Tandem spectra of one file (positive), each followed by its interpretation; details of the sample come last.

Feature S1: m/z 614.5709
Major [over 50%] | 579.5343 [C37H71O4+]
Moderate [15 to 50%] | 591.3939
Minor [up to 15%] | 313.2737 [C19H37O3+],327.2892 [C20H39O3+],341.3047 [C21H41O3+],614.5703 [C37H76NO5+ precursor]
Annotation: Tentative composition C37H76NO5+. Observed at 509 s.

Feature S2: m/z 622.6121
Major [over 50%] | 604.6025 [C40H78NO2+]
Moderate [15 to 50%] | 264.2681 [C18H34N+],622.6096 [C40H80NO3+ precursor]
Minor [up to 15%] | 282.2794 [C18H36NO+],586.5923 [C40H76NO+]
Annotation: ceramide; Cer 18:1;O2/22:0; C40H79NO3; [M+H]+. Double-bond positions are not determined. Observed at 512 s.

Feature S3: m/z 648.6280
Major [over 50%] | 630.6186 [C42H80NO2+]
Moderate [15 to 50%] | 264.2687 [C18H34N+],604.6002 [C40H78NO2+],648.6271 [C42H82NO3+ precursor]
Minor [up to 15%] | 252.2682,282.2793 [C18H36NO+],612.6071 [C42H78NO+]
Annotation: Fragments are those of a ceramide. Mass fits Cer 18:1;O2/24:1, C42H81NO3, as [M+H]+. Observed at 512 s.

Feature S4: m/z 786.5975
Major [over 50%] | 786.6011 [C44H85NO8P+ precursor]
Moderate [15 to 50%] | 184.0728 [C5H15NO4P+],670.6091,706.6824
Minor [up to 15%] | 630.6156 [C42H80NO2+],645.6188 [C43H81O3+]
Annotation: Fragments are those of a phosphatidylcholine. Mass fits PC 36:2, C44H84NO8P, as [M+H]+. Observed at 513 s.

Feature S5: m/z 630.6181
Major [over 50%] | 630.6172 [C42H80NO2+ precursor]
Moderate [15 to 50%] | 264.2679 [C18H34N+],604.5341,604.6039 [C40H78NO2+]
Minor [up to 15%] | 195.0182,214.2493,250.2435,252.2699 [C17H34N+],266.2865,279.0944,282.2765,574.6175,586.5933 [C40H76NO+],600.6007,604.4173,604.6431,612.6005
Annotation: The ion is C42H80NO2+. Class: Sphingolipids. Estimated probability 0.93. Observed at 514 s.

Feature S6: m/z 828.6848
Major [over 50%] | 828.6835 [C48H95NO7P+ precursor]
Moderate [15 to 50%] | 184.0726 [C5H15NO4P+],760.5831
Minor [up to 15%] | 299.0605,300.0613,301.0574,359.0296,361.0223,431.0852,505.1068,648.6566,687.6246,758.2212,760.2189,761.2157,810.7074
Annotation: Lipid: PC O-40:2 (C48H94NO7P, [M+H]+). Observed at 518 s.

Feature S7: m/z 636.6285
Major [over 50%] | 618.6183 [C41H80NO2+]
Moderate [15 to 50%] | 264.2681 [C18H34N+],636.6289 [C41H82NO3+ precursor]
Minor [up to 15%] | 250.2526 [C17H32N+],252.2679,282.2791 [C18H36NO+],537.3963,600.6086 [C41H78NO+]
Annotation: ceramide; Cer 18:1;O2/23:0; C41H81NO3; [M+H]+. Double-bond positions are not determined. Observed at 527 s.

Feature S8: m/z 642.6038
Major [over 50%] | 605.5471,607.5651 [C39H75O4+]
Moderate [15 to 50%] | 341.3048 [C21H41O3+],642.6022 [C39H80NO5+ precursor]
Minor [up to 15%] | 625.5751
Annotation: Level 3: DG 18:0_18:0 | C39H76O5 | [M+NH4]+. Observed at 535 s.

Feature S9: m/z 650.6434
Major [over 50%] | 632.6339 [C42H82NO2+]
Moderate [15 to 50%] | 264.2683 [C18H34N+],647.5561,650.6432 [C42H84NO3+ precursor]
Minor [up to 15%] | 252.2685,282.2785 [C18H36NO+],612.5963,614.6228 [C42H80NO+]
Annotation: Cer 18:1;O2/24:0, C42H83NO3, [M+H]+; ceramide by its class-specific fragments. Observed at 535 s.

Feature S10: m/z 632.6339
Major [over 50%] | 632.6312 [C42H82NO2+ precursor]
Moderate [15 to 50%] | 264.2677 [C18H34N+]
Minor [up to 15%] | 252.2679 [C17H34N+],282.2771 [C18H36NO+],591.5688,602.6211 [C41H80NO+],609.5863,614.6219 [C42H80NO+]
Annotation: The ion is C42H82NO2+. Class: Sphingolipids. Estimated probability 1.00. Observed at 540 s.

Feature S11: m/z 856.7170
Major [over 50%] | 856.7137 [C50H99NO7P+ precursor]
Moderate [15 to 50%] | 184.0720 [C5H15NO4P+],832.2404
Minor [up to 15%] | 239.0937,299.0613,355.0692,577.1185,649.5161 [C36H74O7P+],761.5016,773.5414,779.5111,782.5743,791.5573,797.5046,809.5642,821.5950,831.6955,832.5834,832.6962,853.9754
Annotation: ether phosphatidylcholine; PC O-42:2; C50H98NO7P; [M+H]+. Observed at 546 s.

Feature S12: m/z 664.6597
Major [over 50%] | 646.6485 [C43H84NO2+],657.5765
Moderate [15 to 50%] | 264.2681 [C18H34N+],664.6584 [C43H86NO3+ precursor]
Minor [up to 15%] | 252.2677,282.2796 [C18H36NO+],628.6382 [C43H82NO+]
Annotation: ceramide; Cer 18:1;O2/25:0; C43H85NO3; [M+H]+. Double-bond positions are not determined. Observed at 549 s.

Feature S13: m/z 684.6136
Major [over 50%] | 684.6144 [C41H82NO6+ precursor]
Moderate [15 to 50%] | 411.3468 [C25H47O4+],439.3789 [C27H51O4+],467.4096 [C29H55O4+]
Minor [up to 15%] | 161.0965,183.1745,203.1061 [C13H15O2+],369.3515 [C27H45+],383.3159 [C23H43O4+],387.3598,473.3983,495.4403 [C31H59O4+],523.4706 [C33H63O4+],529.4618,545.4572,551.5027 [C35H67O4+],579.5340 [C37H71O4+],649.5916
Annotation: [M+NH4]+ of TG 38:0, C41H78O6 (rule-based lipid annotation). Observed at 554 s.

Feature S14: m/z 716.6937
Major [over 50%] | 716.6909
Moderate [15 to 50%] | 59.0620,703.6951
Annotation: No annotation. Observed at 557 s.

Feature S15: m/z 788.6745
Major [over 50%] | 788.6724 [C49H90NO6+ precursor]
Moderate [15 to 50%] | 491.4083 [C31H55O4+],599.5013 [C39H67O4+],762.5960
Minor [up to 15%] | 184.0725,263.2369,484.6587,489.3923 [C31H53O4+],493.4253 [C31H57O4+],575.4993 [C37H67O4+],601.5173 [C39H69O4+],685.6083,762.6497,771.6476 [C49H87O6+]
Annotation: Lipid: TG 46:4 (C49H86O6, [M+NH4]+). Only the total of carbons and double bonds is known. Observed at 567 s.

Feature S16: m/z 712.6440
Major [over 50%] | 712.6401 [C43H86NO6+ precursor]
Moderate [15 to 50%] | 439.3768 [C27H51O4+],467.4114 [C29H55O4+],495.4388 [C31H59O4+],515.4107
Minor [up to 15%] | 143.0145,307.1126,329.2125,363.1744,411.3409,413.2960,419.2291,430.3667,478.3888,492.4034,523.4702 [C33H63O4+],523.4859,532.3528,532.3817,532.4337,551.5060 [C35H67O4+],579.5284
Annotation: [M+NH4]+ of TG 40:0, C43H82O6 (rule-based lipid annotation). Observed at 573 s.

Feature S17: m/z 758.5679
Major [over 50%] | 758.5690 [C42H81NO8P+ precursor]
Moderate [15 to 50%] | 184.0724 [C5H15NO4P+],712.6436
Minor [up to 15%] | 411.3412,439.3770 [C27H51O4+],467.4085 [C29H55O4+],492.4094,495.4417 [C31H59O4+],515.4136,523.4707 [C33H63O4+],551.5046 [C35H67O4+],712.5799,756.1206
Annotation: [M+H]+ of PC 34:2, C42H80NO8P (rule-based lipid annotation). Observed at 573 s.

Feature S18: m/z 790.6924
Major [over 50%] | 786.5995,790.6924 [C49H92NO6+ precursor]
Moderate [15 to 50%] | 184.0729,491.4104 [C31H55O4+],493.4247 [C31H57O4+],601.5197 [C39H69O4+]
Minor [up to 15%] | 517.4250 [C33H57O4+],519.4409 [C33H59O4+],547.4693,575.5043 [C37H67O4+],758.5688,773.6682 [C49H89O6+]
Annotation: Lipid: TG 46:3 (C49H88O6, [M+NH4]+). Sum composition; the individual chains are not resolved. Observed at 582 s.

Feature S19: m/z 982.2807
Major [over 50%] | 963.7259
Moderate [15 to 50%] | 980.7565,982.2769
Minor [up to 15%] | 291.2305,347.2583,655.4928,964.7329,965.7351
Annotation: No confident match or formula. Observed at 583 s.

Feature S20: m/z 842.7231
Major [over 50%] | 842.7227 [C53H96NO6+ precursor]
Moderate [15 to 50%] | 545.4547 [C35H61O4+],599.5023 [C39H67O4+]
Minor [up to 15%] | 261.2208 [C18H29O+],263.2362,337.2738 [C21H37O3+],429.3743 [C29H49O2+],543.4393 [C35H59O4+],547.4709 [C35H63O4+],569.4583 [C37H61O4+],571.4707 [C37H63O4+],573.4871 [C37H65O4+],575.5025 [C37H67O4+],597.4844 [C39H65O4+],601.5165 [C39H69O4+],807.6848 [C53H91O5+],825.6922 [C53H93O6+],840.0331
Annotation: [M+NH4]+ of TG 50:5, C53H92O6 (rule-based lipid annotation). Observed at 589 s.

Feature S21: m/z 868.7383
Major [over 50%] | 868.7391 [C55H98NO6+ precursor]
Moderate [15 to 50%] | 571.4721 [C37H63O4+]
Minor [up to 15%] | 337.2725 [C21H37O3+],569.4567,573.4876 [C37H65O4+],597.4868 [C39H65O4+],599.5033 [C39H67O4+],601.5182 [C39H69O4+],740.6731,833.7031 [C55H93O5+],851.7120 [C55H95O6+],865.9553
Annotation: triacylglycerol; TG 52:6; C55H94O6; [M+NH4]+. Observed at 592 s.

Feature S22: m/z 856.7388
Major [over 50%] | 856.7364 [C54H98NO6+ precursor]
Moderate [15 to 50%] | 559.4719 [C36H63O4+],599.5019 [C39H67O4+]
Minor [up to 15%] | 263.2363,337.2712,519.4408 [C33H59O4+],521.4540 [C33H61O4+],545.4490,547.4714 [C35H63O4+],561.4850 [C36H65O4+],573.4897 [C37H65O4+],575.5038 [C37H67O4+],585.4838,597.4871 [C39H65O4+],601.5171 [C39H69O4+],801.6946 [C51H93O6+],818.7239 [C51H96NO6+],821.6994 [C54H93O5+],833.5853,833.6422,833.7307,839.7116 [C54H95O6+]
Annotation: The ion is C54H98NO6+. Class: Glycerolipids. Estimated probability 0.96. Observed at 597 s.

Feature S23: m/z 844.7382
Major [over 50%] | 547.4721 [C35H63O4+],844.7369 [C53H98NO6+ precursor]
Moderate [15 to 50%] | 573.4882 [C37H65O4+],599.5042 [C39H67O4+],827.7133 [C53H95O6+]
Minor [up to 15%] | 545.4565 [C35H61O4+],549.4868,571.4722,575.5030 [C37H67O4+],601.5171 [C39H69O4+],823.6810
Annotation: Lipid: TG 50:4 (C53H94O6, [M+NH4]+). Observed at 600 s.

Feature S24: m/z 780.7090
Major [over 50%] | 780.7049 [C48H94NO6+ precursor]
Moderate [15 to 50%] | 509.4560 [C32H61O4+],535.4706 [C34H63O4+]
Minor [up to 15%] | 146.9804,285.2463,299.2549,481.4193,493.4251 [C31H57O4+],495.4395 [C31H59O4+],505.8071,507.4377 [C32H59O4+],521.4543 [C33H61O4+],523.4705 [C33H63O4+],523.4954,537.4845 [C34H65O4+],549.4884 [C35H65O4+],563.4980,577.5082,721.4767,745.6181,763.6220,778.1887
Annotation: triacylglycerol; TG 45:1; C48H90O6; [M+NH4]+. Observed at 601 s.

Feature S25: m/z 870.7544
Major [over 50%] | 573.4868 [C37H65O4+],870.7517 [C55H100NO6+ precursor]
Moderate [15 to 50%] | 599.5027 [C39H67O4+],853.7284 [C55H97O6+]
Minor [up to 15%] | 571.4716 [C37H63O4+],575.5023 [C37H67O4+],601.5181 [C39H69O4+],835.7172,849.6932
Annotation: Lipid: TG 52:5 (C55H96O6, [M+NH4]+). Observed at 602 s.

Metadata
Sample origin: Mus musculus
Preparation in this study: Plasma from 10-month-old offspring analysed by untargeted QTOF LC-MS; pooled plasma, experiment pool and lipid standard runs included.
Material: plasma
Time: 10 months
Treatment: maternal Mediterranean diet plus BPA
Project: Metabolomics Workbench ST000670 - GNPS - Exposure to high fat diets and bisphenol
Repository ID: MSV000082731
